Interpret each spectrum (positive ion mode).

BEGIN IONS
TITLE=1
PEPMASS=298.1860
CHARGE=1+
87.0443 999 C4H7O2+
103.0393 779 C4H7O3+
253.1284 697 C10H21O7+
133.0861 682 C6H13O3+
281.1357 593
114.0915 580
89.0599 418 C4H9O2+
121.0861 401
207.1227 257 C9H19O5+
140.0683 253
136.0618 250
131.0701 237 C6H11O3+
235.1176 200 C10H19O6+
162.0772 174 C6H12NO4+
256.9074 140
99.0442 136 C5H7O2+
95.0860 133 C7H11+
95.0494 131 C6H7O+
81.0699 127 C6H9+
167.0694 122
84.9599 121
123.0803 117
157.1354 114
161.8016 110
165.8164 107
69.0702 105 C5H9+
70.0653 100
96.1310 98
END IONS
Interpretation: Composition C12H28NO7+; not identified further. It comes off at 68 s.

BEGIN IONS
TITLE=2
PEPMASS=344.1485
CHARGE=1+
89.0598 999
133.0860 591
211.0756 509 C14H11O2+
344.1492 434 C19H22NO5+ (precursor)
327.2012 242
181.0497 227 C9H9O4+
285.1120 171 C17H17O4+
177.1123 135
193.0497 80 C10H9O4+
263.1064 69 C18H15O2+
165.0550 64 C9H9O3+
147.0441 61 C9H7O2+
123.0442 61 C7H7O2+
87.0442 54 C4H7O2+
225.0913 51 C15H13O2+
182.0528 38
273.0909 32
283.1756 32
249.0906 27
270.1120 27
245.0965 26
85.0287 25
212.0792 25
221.1382 22
239.1495 22
107.0703 22
END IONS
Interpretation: Composition C19H22NO5+; not identified further. It comes off at 102 s.

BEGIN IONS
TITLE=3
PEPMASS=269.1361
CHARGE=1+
269.1360 999 C12H22NaO5+ (precursor)
89.0598 226 C4H9O2+
59.0497 219 C3H7O+
103.0754 217 C5H11O2+
251.1255 175 C12H20NaO4+
253.1648 118
223.1542 112
133.0862 95 C6H13O3+
147.1018 90 C7H15O3+
209.1158 82 C10H18NaO3+
123.0805 51
99.0442 48 C5H7O2+
125.0598 48 C7H9O2+
95.0492 48 C6H7O+
251.1751 41
185.0812 41 C9H13O4+
93.0700 39 C7H9+
109.0649 39 C7H9O+
85.0650 35 C5H9O+
95.0855 35 C7H11+
107.0855 33 C8H11+
81.0700 30 C6H9+
233.1175 29
101.0598 27 C5H9O2+
173.0964 26 C12H13O+
97.0649 26 C6H9O+
125.0960 25 C8H13O+
87.0442 25 C4H7O2+
END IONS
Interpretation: Composition C12H22NaO5+; not identified further. Another ion of the same compound would help confirm this. It comes off at 103 s.

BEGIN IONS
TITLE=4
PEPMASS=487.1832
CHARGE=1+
209.0813 999 C11H13O4+
127.0391 927 C6H7O3+
181.0861 602 C10H13O3+
145.0498 538 C6H9O4+
85.0286 528 C4H5O2+
289.1068 517 C16H17O5+
103.0392 409 C4H7O3+
265.1078 377 C14H17O5+
247.0967 342 C14H15O4+
223.0970 283 C12H15O4+
307.1182 259 C16H19O6+
261.1121 247 C15H17O4+
109.0286 236 C6H5O2+
153.0907 213 C9H13O2+
193.0860 195 C11H13O3+
81.0338 193 C5H5O+
195.1017 181 C11H15O3+
187.0760 172 C12H11O2+
219.1019 160 C13H15O3+
99.0443 153 C5H7O2+
140.0688 122
191.0706 121 C11H11O3+
235.0976 115 C13H15O4+
211.0967 115 C11H15O4+
229.0865 104 C14H13O3+
215.0712 103 C13H11O3+
179.0709 102 C10H11O3+
239.0942 66
END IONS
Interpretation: Composition C22H31O12+; not identified further. It comes off at 120 s.

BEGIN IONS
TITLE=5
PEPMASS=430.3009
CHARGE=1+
89.0599 999 C4H9O2+
59.0497 645 C3H7O+
133.0861 524 C6H13O3+
103.0755 446 C5H11O2+
216.1235 385 C10H18NO4+
147.1018 296 C7H15O3+
123.1169 109 C9H15+
161.1176 104 C8H17O3+
159.0654 103 C7H11O4+
177.1123 90 C8H17O4+
413.2749 87 C19H41O9+
101.0598 87 C5H9O2+
117.0911 87 C6H13O2+
191.1278 85 C9H19O4+
239.1493 80 C10H23O6+
87.0442 74 C4H7O2+
205.1437 47 C10H21O4+
195.1228 47 C8H19O5+
115.0391 43 C5H7O3+
81.0702 38
99.0443 32
253.1649 28
107.0705 27
297.1905 27
84.0810 27
355.2342 26
57.0341 26
102.0915 25
END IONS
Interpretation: Composition C19H44NO9+; not identified further. Class: Organooxygen compounds. It comes off at 156 s.

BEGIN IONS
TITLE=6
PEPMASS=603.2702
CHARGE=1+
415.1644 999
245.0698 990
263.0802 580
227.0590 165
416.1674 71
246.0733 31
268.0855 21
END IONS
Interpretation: Not annotated. It comes off at 167 s.

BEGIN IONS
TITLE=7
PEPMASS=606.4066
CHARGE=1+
89.0599 999 C4H9O2+
133.0860 553 C6H13O3+
59.0497 387 C3H7O+
103.0755 261 C5H11O2+
147.1017 187 C7H15O3+
177.1123 128 C8H17O4+
87.0442 101 C4H7O2+
101.0598 64 C5H9O2+
161.1176 49 C8H17O3+
447.3473 47
191.1280 47 C9H19O4+
205.1437 32
117.0909 31
131.0707 28
107.0704 24
END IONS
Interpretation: Ion C27H60NO13+, likely [M+NH4]+ of C27H56O13; structure open. Class: Organooxygen compounds. It comes off at 174 s.

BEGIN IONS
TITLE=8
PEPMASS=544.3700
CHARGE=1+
183.1383 999 C11H19O2+
89.0599 614 C4H9O2+
139.1120 495 C9H15O+
133.0861 318 C6H13O3+
121.1013 206
201.1486 136 C11H21O3+
245.1749 125 C13H25O4+
81.0703 115 C6H9+
99.0443 113 C5H7O2+
140.0683 106
93.0700 106 C7H9+
69.0702 105 C5H9+
97.0649 90 C6H9O+
95.0857 87 C7H11+
177.1129 85 C8H17O4+
125.0964 78 C8H13O+
509.3337 76 C25H49O10+
289.2017 70 C15H29O5+
143.1071 69 C8H15O2+
157.1218 61 C9H17O2+
447.3506 60
109.0652 59 C7H9O+
107.0856 58 C8H11+
87.0442 56 C4H7O2+
127.0754 54 C7H11O2+
83.0493 51 C5H7O+
71.0496 51 C4H7O+
97.1015 49 C7H13+
END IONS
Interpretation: Ion C25H54NO11+, likely [M+NH4]+ of C25H50O11; structure open. It comes off at 213 s.

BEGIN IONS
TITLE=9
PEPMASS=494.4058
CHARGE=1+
494.4058 999 C26H56NO7+ (precursor)
344.3163 346 C20H42NO3+
300.2892 286 C18H38NO2+
388.3424 198 C22H46NO4+
256.2633 171 C16H34NO+
89.0598 86
70.0655 75 C4H8N+
432.3691 49 C24H50NO5+
133.0863 34
114.0914 33 C6H12NO+
212.2371 32 C14H30N+
238.2527 32 C16H32N+
146.1176 30 C7H16NO2+
345.3202 30
132.1020 29 C6H14NO2+
88.0760 28 C4H10NO+
84.0809 27 C5H10N+
86.0965 25 C5H12N+
301.2927 24
99.0439 23 C5H7O2+
125.0962 20 C8H13O+
57.0705 20 C4H9+
476.3940 19 C26H54NO6+
107.0855 19 C8H11+
176.1280 18 C8H18NO3+
190.1445 18 C9H20NO3+
109.1013 17 C8H13+
240.2682 17 C16H34N+
END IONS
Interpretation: Ion C26H56NO7+, likely [M+H]+ of C26H55NO7; structure open. It comes off at 273 s.
Candidates for C26H55NO7 [M+H]+, with the chance of each: CCCCCCCCCCCCN(CCOCCOCCO)CCOCCOCCOCCO (in silico): 0.22; none of these: 0.78

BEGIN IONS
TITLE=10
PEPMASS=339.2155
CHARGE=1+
339.2143 999 C19H31O5+ (precursor)
95.0855 237 C7H11+
109.1011 208 C8H13+
81.0699 178 C6H9+
71.0859 173
99.0804 164
121.1013 155
107.0858 152 C8H11+
93.0699 147 C7H9+
123.0804 141
303.2309 113
119.0859 113 C9H11+
105.0699 112 C8H9+
191.1067 111 C12H15O2+
321.2427 108
69.0703 107 C5H9+
223.0966 104
151.1118 103 C10H15O+
147.1172 100 C11H15+
97.0650 99 C6H9O+
85.0649 98 C5H9O+
67.0548 98 C5H7+
83.0857 96 C6H11+
109.0650 95 C7H9O+
133.1012 92 C10H13+
153.0911 90 C9H13O2+
95.0492 88 C6H7O+
55.0547 86 C4H7+
END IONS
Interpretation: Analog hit: FA 18:3;O2 | [M+H-H2O]+ | delta +46.0055 | +CH2O2. That gives C19H31O5+. The link is tentative. It comes off at 278 s.

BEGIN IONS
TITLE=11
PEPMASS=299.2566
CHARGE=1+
97.1013 999 C7H13+
83.0857 745 C6H11+
69.0703 722 C5H9+
81.0701 548 C6H9+
95.0856 548 C7H11+
125.0961 489 C8H13O+
109.1013 443 C8H13+
107.0856 347 C8H11+
189.1121 346
111.1168 324 C8H15+
133.1012 309 C10H13+
55.0548 298
121.1013 278
57.0704 272 C4H9+
263.2366 270 C18H31O+
245.2262 258 C18H29+
67.0546 257 C5H7+
119.0855 248 C9H11+
107.0491 221
93.0700 220 C7H9+
147.1169 213 C11H15+
71.0858 204 C5H11+
135.1169 191 C10H15+
123.1168 186 C9H15+
161.1324 182 C12H17+
149.1322 162 C11H17+
123.0804 145
99.0804 145 C6H11O+
END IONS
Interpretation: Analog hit: FA 18:2 | [M+H]+ | delta +18.0106 | +H2O. That gives C18H35O3+. Suggests water added: a hydrated form, or a less dehydrated ion of the same compound. The link is tentative. It comes off at 281 s.

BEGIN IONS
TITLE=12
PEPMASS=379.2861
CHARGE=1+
125.0963 999 C8H13O+
95.0857 539 C7H11+
121.1014 520
109.1014 488 C8H13+
107.0858 480 C8H11+
343.2498 415
149.1328 386 C11H17+
93.0701 362 C7H9+
209.1177 361 C12H17O3+
69.0703 360 C5H9+
85.0651 336 C5H9O+
81.0702 331 C6H9+
127.1120 283 C8H15O+
135.1169 273 C10H15+
97.1014 263 C7H13+
57.0705 261 C4H9+
201.1486 240 C11H21O3+
133.1015 235 C10H13+
123.0807 204
69.0339 200 C4H5O+
83.0858 200 C6H11+
99.0443 197 C5H7O2+
344.2529 196
89.0599 196
189.1276 190 C13H17O+
169.1227 188 C10H17O2+
147.1172 180 C11H15+
111.0806 175 C7H11O+
END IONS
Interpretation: Ion formula probably C23H39O4+. It comes off at 299 s.

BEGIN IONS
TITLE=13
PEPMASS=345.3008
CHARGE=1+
97.1014 999 C7H13+
69.0703 881 C5H9+
95.0857 860 C7H11+
83.0858 828 C6H11+
193.1225 661
81.0701 646 C6H9+
121.1013 566
111.1170 493 C8H15+
109.1014 446 C8H13+
57.0704 444 C4H9+
85.1014 422 C6H13+
113.0962 415 C7H13O+
107.0857 367 C8H11+
147.1170 363 C11H15+
71.0859 360 C5H11+
55.0548 318 C4H7+
67.0547 304 C5H7+
139.1118 304 C9H15O+
133.1013 302
277.2163 297
93.0701 293 C7H9+
119.0857 277 C9H11+
135.1168 271 C10H15+
291.2671 269
165.1277 245
273.2579 226
123.1169 221 C9H15+
106.0500 219
END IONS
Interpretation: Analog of FA 18:1;O2; mass difference +30.0470, +C2H6. Likely C20H40O4, observed as [M+H]+. The link is tentative. It comes off at 304 s.

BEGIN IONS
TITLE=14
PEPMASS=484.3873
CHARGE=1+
89.0598 999 C4H9O2+
133.0860 581 C6H13O3+
71.0859 277 C5H11+
85.1014 254 C6H13+
57.0704 226 C4H9+
125.0962 196 C8H13O+
97.1013 194 C7H13+
177.1125 165 C8H17O4+
95.0857 133 C7H11+
83.0857 123 C6H11+
81.0701 121 C6H9+
104.1071 107
327.2012 102 C14H31O8+
107.0857 98 C8H11+
109.1013 94 C8H13+
189.1123 94 C9H17O4+
467.3607 69 C24H51O8+
447.3470 68
69.0702 67 C5H9+
55.0548 64 C4H7+
121.1014 61
93.0701 60 C7H9+
67.0547 59 C5H7+
227.1273 52 C12H19O4+
123.1168 49 C9H15+
111.0806 49 C7H11O+
139.1117 47 C9H15O+
73.0652 44 C4H9O+
END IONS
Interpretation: Ion C24H54NO8+, likely [M+NH4]+ of C24H50O8; structure open. Class: Organooxygen compounds. It comes off at 311 s.
Candidates for C24H50O8 [M+NH4]+, with the chance of each: CCCCCCCCCCOCCOCCOCCOCCOCCOCCOCCO: 0.50; none of these: 0.50

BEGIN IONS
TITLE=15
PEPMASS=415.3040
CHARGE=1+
415.3030 999 C21H44NaO6+ (precursor)
97.0649 217 C6H9O+
125.0598 209 C7H9O2+
143.0704 165 C7H11O3+
69.0703 136 C5H9+
119.0857 130 C9H11+
81.0701 130 C6H9+
95.0857 121 C7H11+
97.1013 110 C7H13+
237.2215 85
125.0962 82 C8H13O+
115.0755 74 C6H11O2+
83.0857 73 C6H11+
121.1013 71
109.1013 70 C8H13+
135.1168 60 C10H15+
107.0856 60 C8H11+
67.0546 59 C5H7+
93.0700 53 C7H9+
55.0548 47 C4H7+
57.0704 47 C4H9+
219.2109 45 C16H27+
85.0651 42 C5H9O+
71.0860 40 C5H11+
123.1169 39 C9H15+
149.1327 38 C11H17+
189.1123 35 C9H17O4+
227.1272 31
END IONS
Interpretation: Ion C21H44NaO6+, likely [M+Na]+ of C21H44O6; structure open. Class: Organooxygen compounds. Another ion of the same compound would help confirm this. It comes off at 314 s.

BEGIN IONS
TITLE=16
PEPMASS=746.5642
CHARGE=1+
89.0599 999 C4H9O2+
133.0860 513 C6H13O3+
184.0735 197 C9H12O4+•
57.0704 175 C4H9+
71.0859 164 C5H11+
177.1124 140 C8H17O4+
85.1014 125 C6H13+
87.0443 119 C4H7O2+
73.0651 48 C4H9O+
117.0911 38
131.0705 36
97.1013 26
447.3474 25
221.1388 21
69.0703 21
86.0966 21
99.1169 21
END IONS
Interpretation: Ion C37H80NO13+, likely [M+NH4]+ of C37H76O13; structure open. Class: Organooxygen compounds. It comes off at 329 s.
Candidates for C37H76O13 [M+NH4]+, with the chance of each: CCCCCCCCCCCCCOCCOCCOCCOCCOCCOCCOCCOCCOCCOCCOCCOCCO: 0.43; CC(C)CCCCCCCCCCOCCOCCOCCOCCOCCOCCOCCOCCOCCOCCOCCOCCO: 0.05; none of these: 0.52

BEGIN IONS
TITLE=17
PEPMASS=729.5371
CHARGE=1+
89.0599 999 C4H9O2+
133.0861 542 C6H13O3+
57.0705 167 C4H9+
71.0859 153 C5H11+
87.0443 140 C4H7O2+
177.1124 125 C8H17O4+
85.1014 109 C6H13+
255.2321 75 C16H31O2+
337.2737 56 C21H37O3+
69.0703 47 C5H9+
97.1014 43 C7H13+
131.0706 39
73.0652 38
95.0857 35
117.0912 34
83.0858 34
184.0736 33
447.3473 33
81.0702 31
227.1280 28
59.0497 27
111.1170 26
107.0704 22
338.2775 21
67.0547 20
END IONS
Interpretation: Ion C37H77O13+, likely [M+H]+ of C37H76O13; structure open. Class: Organooxygen compounds. It comes off at 331 s.
Candidates for C37H76O13 [M+H]+, with the chance of each: CCCCCCCCCCCCCOCCOCCOCCOCCOCCOCCOCCOCCOCCOCCOCCOCCO: 0.30; CC(C)CCCCCCCCCCOCCOCCOCCOCCOCCOCCOCCOCCOCCOCCOCCOCCO: 0.04; none of these: 0.66

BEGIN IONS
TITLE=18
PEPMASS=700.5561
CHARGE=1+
71.0859 999 C5H11+
57.0704 963 C4H9+
89.0598 772 C4H9O2+
85.1014 758 C6H13+
133.0860 388 C6H13O3+
87.0442 200 C4H7O2+
117.0911 160 C6H13O2+
69.0703 155 C5H9+
177.1124 134 C8H17O4+
111.1169 127 C8H15+
99.1169 124 C7H15+
59.0497 122 C3H7O+
97.1013 118 C7H13+
83.0857 110 C6H11+
73.0651 105 C4H9O+
131.1068 100 C7H15O2+
113.1325 95 C8H17+
447.3474 69
125.1326 68 C9H17+
103.0754 64 C5H11O2+
315.2896 60 C19H39O3+
87.0806 59 C5H11O+
337.2736 56 C21H37O3+
127.1482 51 C9H19+
271.2630 48 C17H35O2+
161.1174 37
131.0704 37
175.1328 35
END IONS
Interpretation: Ion C36H78NO11+, likely [M+NH4]+ of C36H74O11; structure open. Class: Organooxygen compounds. It comes off at 340 s.
Candidates for C36H74O11 [M+NH4]+, with the chance of each: CCCCCCCCCCCCCOCCOCCOCCOCCOCCOCCOCCOCCOCCOCCOC(C)C: 0.11; CCCCCCCCCCCCCOCC(C)OCC(C)OCC(C)OCCOCCOCCOCCOCCOCCOCCO: 0.08; CCCCCCCCCCCCCCCCOCCOCCOCCOCCOCCOCCOCCOCCOCCOCCO: 0.05; none of these: 0.76

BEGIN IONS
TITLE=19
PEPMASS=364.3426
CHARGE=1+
89.0599 999
151.0967 801 C6H15O4+
57.0704 488 C4H9+
71.0859 473 C5H11+
85.1014 313 C6H13+
59.0497 157 C3H7O+
133.0860 114
103.0755 98 C5H11O2+
87.0806 59 C5H11O+
107.0703 59 C4H11O3+
69.0703 53 C5H9+
99.1169 41 C7H15+
97.1013 41 C7H13+
347.3163 34
271.2633 31
111.1169 29
83.0858 26
113.1326 25
131.1068 22
165.1122 22
147.1017 20
END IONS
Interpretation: Ion C20H46NO4+, likely [M+NH4]+ of C20H42O4; structure open. Class: Organooxygen compounds. It comes off at 343 s.
Candidates for C20H42O4 [M+NH4]+, with the chance of each: 2-[2-(2-tetradecoxyethoxy)ethoxy]ethanol, CCCCCCCCCCCCCCOCCOCCOCCO: 0.44; none of these: 0.56

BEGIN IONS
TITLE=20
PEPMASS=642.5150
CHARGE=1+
71.0859 999 C5H11+
57.0704 951 C4H9+
89.0598 899 C4H9O2+
85.1014 713 C6H13+
133.0860 573 C6H13O3+
59.0497 370 C3H7O+
103.0754 304 C5H11O2+
177.1123 200 C8H17O4+
285.2784 162 C18H37O2+
99.1169 124 C7H15+
87.0806 119 C5H11O+
69.0703 95 C5H9+
283.1748 87 C12H27O7+
87.0441 84 C4H7O2+
97.1012 81 C7H13+
113.1325 74 C8H17+
117.0911 67 C6H13O2+
111.1170 64 C8H15+
241.2528 54 C16H33O+
183.2110 53 C13H27+
83.0857 52 C6H11+
127.1483 46 C9H19+
447.3474 46
227.2374 45 C15H31O+
239.1490 44 C10H23O6+
147.1018 41 C7H15O3+
101.0597 40
131.0703 35
END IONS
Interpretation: Ion C33H72NO10+, likely [M+NH4]+ of C33H68O10; structure open. Class: Organooxygen compounds. It comes off at 346 s.
Candidates for C33H68O10 [M+NH4]+, with the chance of each: CCCCCCCCCCCCCCCOCCOCCOCCOCCOCCOCCOCCOCCOCCO: 0.30; none of these: 0.70

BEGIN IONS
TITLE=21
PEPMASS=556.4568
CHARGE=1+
209.1174 999 C12H17O3+
87.0442 679 C4H7O2+
81.0701 577 C6H9+
167.1068 575 C10H15O2+
191.1067 312 C12H15O2+
149.0963 210 C10H13O+
101.0598 205 C5H9O2+
89.0599 202
163.1121 171 C11H15O+
227.1281 169 C12H19O4+
59.0496 150 C3H7O+
57.0704 144 C4H9+
521.4205 136 C32H57O5+
71.0859 131 C5H11+
129.0547 127 C6H9O3+
99.0440 118 C5H7O2+
133.0861 91
121.1014 84
85.1014 84 C6H13+
119.0858 80 C9H11+
107.0855 78 C8H11+
111.0805 68 C7H11O+
145.1011 65 C11H13+
95.0856 63 C7H11+
83.0494 62 C5H7O+
447.3462 59
179.1066 59 C11H15O2+
131.0857 59 C10H11+
END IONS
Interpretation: Ion C32H62NO6+, likely [M+NH4]+ of C32H58O6; structure open. It comes off at 382 s.

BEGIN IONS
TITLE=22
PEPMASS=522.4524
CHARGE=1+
99.0442 999 C5H7O2+
133.1013 866 C10H13+
193.1226 589 C12H17O2+
175.1120 499 C12H15O+
105.0700 352 C8H9+
147.1170 330 C11H15+
157.1015 251 C12H13+
119.0857 220 C9H11+
55.0548 206 C4H7+
101.0599 187 C5H9O2+
93.0700 136 C7H9+
79.0546 130 C6H7+
83.0494 111 C5H7O+
142.0780 58
71.0495 57 C4H7O+
447.3466 52
119.0490 49 C8H7O+
59.0497 49 C3H7O+
107.0855 45 C8H11+
151.0755 42 C9H11O2+
91.0542 34
95.0492 32
131.0858 31
97.0648 28
END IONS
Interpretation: Ion formula probably C32H60NO4+. Another ion of the same compound would help confirm this. It comes off at 415 s.

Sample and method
Organism: Homo sapiens
MS platform: Q Exactive
Method: C18 positive ESI, Q Exactive
Extract: ethanol-water (9:1)
Clinical group: healthy
Material: vagina
Dataset: Amerindians UrbanizationGradient
Accession: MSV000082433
